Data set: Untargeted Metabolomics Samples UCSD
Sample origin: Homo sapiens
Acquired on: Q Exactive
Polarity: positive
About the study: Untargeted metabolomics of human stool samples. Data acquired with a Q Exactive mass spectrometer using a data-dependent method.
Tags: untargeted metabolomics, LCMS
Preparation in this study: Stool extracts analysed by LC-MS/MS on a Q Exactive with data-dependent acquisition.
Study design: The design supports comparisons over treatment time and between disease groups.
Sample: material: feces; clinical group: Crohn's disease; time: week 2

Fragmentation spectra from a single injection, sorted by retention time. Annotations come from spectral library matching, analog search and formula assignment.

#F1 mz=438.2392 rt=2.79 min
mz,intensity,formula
72.081,321,C4H10N+
112.112,22,
119.049,34,C8H7O+ (*C=Cc1ccc(O)cc1)
129.139,20,C7H17N2+
147.044,999,C9H7O2+ coumaroyl acylium
148.048,93,
155.118,21,
172.145,17,C8H18N3O+
176.107,14,
203.118,88,C12H15N2O+
204.102,974,C12H14NO2+ (*CCCNC(=O)C=Cc1ccc(O)cc1)
205.106,121,
218.118,58,
221.128,116,C12H17N2O2+ (*NCCCNC(=O)C=Cc1ccc(O)cc1)
222.132,13,
274.191,81,C16H24N3O+
275.175,186,C16H23N2O2+
276.179,31,
292.202,552,C16H26N3O2+
293.205,97,
421.212,21,C25H29N2O4+
438.239,233,C25H32N3O4+ (precursor)
Annotation: Level 2: Dicoumaroyl Spermidine | C25H31N3O4 | [M+H]+ | O=C(C=Cc1ccc(O)cc1)NCCCCNCCCNC(=O)C=Cc1ccc(O)cc1 A positional isomer or stereoisomer could give the same spectrum. Compound class: Benzenoids > Benzene and substituted derivatives.

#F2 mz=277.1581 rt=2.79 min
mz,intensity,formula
56.050,379,C3H6N+
61.011,122,C2H5S+
69.070,54,C5H9+
70.065,73,C4H8N+
72.081,156,C4H10N+
74.060,80,C3H8NO+
84.044,52,C4H6NO+
84.081,51,C5H10N+
86.097,351,C5H12N+
97.065,56,
104.053,999,C4H10NS+
120.081,128,C8H10N+
121.065,131,
125.060,45,
131.129,96,
146.118,613,C7H16NO2+
149.023,44,
170.162,47,
189.055,165,
229.155,111,C11H21N2O3+
247.207,43,
277.157,176,C12H25N2O3S+ (precursor)
Annotation: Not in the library, but it fragments like met-val (CSCCC(N)C(=O)NC(C(=O)O)C(C)C) offset by +28.0313 = +C2H4. Ion C12H25N2O3S+, neutral C12H24N2O3S. The scaffold is a hypothesis.

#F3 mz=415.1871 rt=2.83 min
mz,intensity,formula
70.065,30,
72.081,166,C4H10N+
84.081,19,
86.097,23,
89.107,11,
115.087,19,
123.044,43,C7H7O2+
135.044,22,
145.029,34,
163.039,615,C9H7O3+
164.042,53,
165.055,70,C9H9O3+
234.113,16,
236.128,368,C13H18NO3+
237.132,58,
253.155,999,C13H21N2O3+
254.158,139,
279.135,14,
415.189,23,C22H27N2O6+ (precursor)
Annotation: Ion C22H27N2O6+, likely [M+H]+ of C22H26N2O6; structure open. Confidence 0.97.
Chance of each structure for C22H26N2O6 [M+H]+: O=C(C=Cc1ccc(O)c(O)c1)NCCCCNC(=O)CCc1ccc(O)c(O)c1 (in silico) (0.22); something else (0.78)

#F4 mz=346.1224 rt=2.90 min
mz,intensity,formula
86.097,27,
93.070,33,
120.081,262,C8H10N+
136.076,196,C8H10NO+
150.092,140,C9H12NO+
151.099,343,C9H13NO+•
152.071,26,
152.103,28,
165.066,456,C8H9N2O2+
166.069,31,
168.102,371,C9H14NO2+
180.102,49,C10H14NO2+
182.064,999,C9H12NOS+
183.067,81,
184.060,30,
197.027,28,
198.058,33,
222.124,44,C11H16N3O2+
312.135,36,
313.142,164,C17H19N3O3+•
314.145,33,
346.122,973,C17H20N3O3S+ (precursor)
Annotation: Ion C17H20N3O3S+, likely [M+H]+ of C17H19N3O3S; structure open. Class: Benzimidazoles. Confidence 0.97.
Chance of each structure for C17H19N3O3S [M+H]+: COc1cc2[nH]c(SCc3ncc(C)c(OC)c3C)nc2cc1O (in silico) (0.08); COc1ccc2c(c1)N=C(SCc1ncc(C)c(OC)c1C)[NH+]2[O-] (0.06); COc1ccc2nc(SCc3ncc(C)c(OC)c3C)[nH]c2c1O (in silico) (0.03); something else (0.83)

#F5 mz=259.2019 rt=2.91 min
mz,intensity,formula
70.065,181,C4H8N+
86.097,999,C5H12N+
87.100,57,
95.086,48,C7H11+
97.065,58,C6H9O+
97.101,51,C7H13+
107.086,34,
116.071,362,C5H10NO2+
117.074,80,
121.102,35,
123.081,89,C8H11O+
128.034,47,C5H6NO3+
137.096,38,
146.118,321,C7H16NO2+
165.091,62,
183.102,55,
196.098,39,
199.181,48,C11H23N2O+
207.139,43,
225.113,42,
240.160,59,
259.202,85,C13H27N2O3+ (precursor)
Annotation: Ion C13H27N2O3+, likely [M+H]+ of C13H26N2O3; structure open. Class: Carboxylic acids and derivatives. Confidence 0.96.
Chance of each structure for C13H26N2O3 [M+H]+: Leu-leu-ome, COC(=O)C(CC(C)C)NC(=O)C(N)CC(C)C (0.12); something else (0.88)
